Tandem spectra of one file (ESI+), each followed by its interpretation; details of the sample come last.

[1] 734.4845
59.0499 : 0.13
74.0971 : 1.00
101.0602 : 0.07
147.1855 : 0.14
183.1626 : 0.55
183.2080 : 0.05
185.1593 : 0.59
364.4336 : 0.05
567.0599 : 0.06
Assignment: No confident match or formula. Retention 3.8 min.

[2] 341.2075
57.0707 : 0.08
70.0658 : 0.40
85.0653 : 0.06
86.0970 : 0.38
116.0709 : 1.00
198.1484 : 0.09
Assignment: Ion C17H29N2O5+, likely [M+H]+ of C17H28N2O5; structure open. Likely class: Carboxylic acids and derivatives. Retention 3.8 min.
Structure candidates for C17H28N2O5 [M+H]+, most likely first: CCC(C)C(=O)C(=O)NC(C(=O)N1CCCC1C(=O)O)C(C)CC (in silico) 0.08; CCC(C)C(NC(=O)C(=O)CC(C)C)C(=O)N1CCCC1C(=O)O (in silico) 0.03; something else 0.89
Peak assignments: 57.0707: C4H9+; 70.0658: C4H8N+; 85.0653: C5H9O+; 86.0970: C5H12N+; 116.0709: C5H10NO2+; 198.1484: C11H20NO2+ (C6H9NO3 lost)

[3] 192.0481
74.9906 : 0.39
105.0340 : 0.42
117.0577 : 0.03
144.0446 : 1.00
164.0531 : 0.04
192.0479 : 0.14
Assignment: Ion C10H10NOS+, likely [M+H]+ of C10H9NOS; structure open. Retention 3.8 min.
Structure candidates for C10H9NOS [M+H]+, most likely first: S-methyl 1H-indole-3-carbothioate, CSC(=O)c1c[nH]c2ccccc12 0.24; CSC(=O)c1cc2ccccc2[nH]1 (in silico) 0.04; something else 0.72
Peak assignments: 74.9906: C2H3OS+ (C8H7N lost); 105.0340: C7H5O+ (C3H5NS lost); 144.0446: C9H6NO+ (CH4S lost); 164.0531: C9H10NS+ (CO lost); 192.0479: precursor

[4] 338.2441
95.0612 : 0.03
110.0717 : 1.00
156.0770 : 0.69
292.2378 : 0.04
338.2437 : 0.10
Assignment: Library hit: CCCCCCCCCCCC(=O)NC(Cc1c[nH]cn1)C(=O)O; C18H31N3O3; [M+H]+. Alternative with the same formula: His-C12:0. Retention 3.8 min.
Peak assignments: 95.0612: C5H7N2+; 110.0717: C5H8N3+; 156.0770: C6H10N3O2+ (C12H22O lost); 338.2437: precursor

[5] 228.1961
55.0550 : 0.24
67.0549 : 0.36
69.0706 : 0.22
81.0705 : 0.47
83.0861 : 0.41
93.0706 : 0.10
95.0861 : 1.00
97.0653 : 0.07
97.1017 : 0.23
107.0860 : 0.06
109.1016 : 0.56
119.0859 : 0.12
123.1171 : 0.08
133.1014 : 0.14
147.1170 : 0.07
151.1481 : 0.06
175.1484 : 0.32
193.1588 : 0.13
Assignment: The ion is C13H26NO2+. Likely class: Fatty Acyls. Retention 3.8 min.
Peak assignments: 55.0550: C4H7+ (C9H19NO2 lost); 67.0549: C5H7+ (C8H19NO2 lost); 69.0706: C5H9+ (C8H17NO2 lost); 81.0705: C6H9+ (C7H17NO2 lost); 83.0861: C6H11+ (C7H15NO2 lost); 93.0706: C7H9+ (C6H17NO2 lost); 95.0861: C7H11+ (C6H15NO2 lost); 97.0653: C6H9O+ (C7H17NO lost); 97.1017: C7H13+ (C6H13NO2 lost); 107.0860: C8H11+ (C5H15NO2 lost); 109.1016: C8H13+ (C5H13NO2 lost); 119.0859: C9H11+ (C4H15NO2 lost); 123.1171: C9H15+ (C4H11NO2 lost); 133.1014: C10H13+ (C3H13NO2 lost); 147.1170: C11H15+ (C2H11NO2 lost); 151.1481: C11H19+ (C2H7NO2 lost); 175.1484: C13H19+ (2 H2O + NH3 lost); 193.1588: C13H21O+ (H2O + NH3 lost)

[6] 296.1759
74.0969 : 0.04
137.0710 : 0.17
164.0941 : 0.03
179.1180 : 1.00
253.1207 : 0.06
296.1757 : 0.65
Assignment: Ion C18H22N3O+, likely [M+H]+ of C18H21N3O; structure open. Likely class: Indoles and derivatives. Retention 3.8 min.
Structure candidates for C18H21N3O [M+H]+, most likely first: COc1nc(CC(C)C)cnc1Cc1c[nH]c2ccccc12 0.20; Cc1nc(CC(C)C)c(=O)[nH]c1Cc1c[nH]c2ccccc12 (in silico) 0.07; CC(C)C(C)c1ncc(Cc2c[nH]c3ccccc23)[nH]c1=O (in silico) 0.05; something else 0.68
Peak assignments: 74.0969: C4H12N+; 137.0710: C7H9N2O+ (C11H13N lost); 179.1180: C10H15N2O+ (C8H7N lost); 296.1757: precursor

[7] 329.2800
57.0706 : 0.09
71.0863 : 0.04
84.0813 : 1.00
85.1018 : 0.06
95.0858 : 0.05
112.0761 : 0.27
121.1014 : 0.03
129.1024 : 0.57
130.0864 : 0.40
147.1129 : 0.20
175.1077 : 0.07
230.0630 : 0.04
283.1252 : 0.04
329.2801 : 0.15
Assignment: Ion C18H37N2O3+, likely [M+H]+ of C18H36N2O3; structure open. Likely class: Carboxylic acids and derivatives. Retention 3.8 min.
Structure candidates for C18H36N2O3 [M+H]+, most likely first: Lys-C12:0, CCCCCCCCCCCC(=O)NC(CCCCN)C(=O)O 0.28; Lauroyl Lysine, CCCCCCCCCCCC(=O)NCCCCC(N)C(=O)O 0.05; something else 0.67
Peak assignments: 57.0706: C4H9+; 71.0863: C5H11+; 84.0813: C5H10N+; 85.1018: C6H13+; 95.0858: C7H11+; 112.0761: C6H10NO+; 129.1024: C6H13N2O+; 130.0864: C6H12NO2+ (C12H25NO lost); 147.1129: C6H15N2O2+ (C12H22O lost); 175.1077: C7H15N2O3+ (C11H22 lost); 329.2801: precursor

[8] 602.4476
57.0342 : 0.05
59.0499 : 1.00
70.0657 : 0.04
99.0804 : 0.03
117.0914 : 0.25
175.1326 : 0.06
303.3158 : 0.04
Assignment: Ion C29H64NO11+, likely [M+NH4]+ of C29H60O11; structure open. Likely class: Organooxygen compounds. Retention 3.8 min.
Structure candidates for C29H60O11 [M+NH4]+, most likely first: CC(O)COC(C)COC(C)COC(C)COC(C)COC(C)COC(C)COC(C)COC(C)COCCO (in silico) 0.13; CC(CO)OCC(C)OCC(C)OCC(C)OCC(C)OCC(C)OCC(C)OCC(C)OCC(C)OCCO (in silico) 0.09; CCOCC(O)COC(C)COC(C)COC(C)COC(C)COC(C)COC(C)COC(C)COC(C)CO 0.04; something else 0.74
Peak assignments: 57.0342: C3H5O+; 59.0499: C3H7O+; 117.0914: C6H13O2+; 175.1326: C9H19O3+

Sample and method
Sample origin: Bacillus subtilis
Treatment: untreated control
Study: ChemProp2-Xenobiotic Metabolism
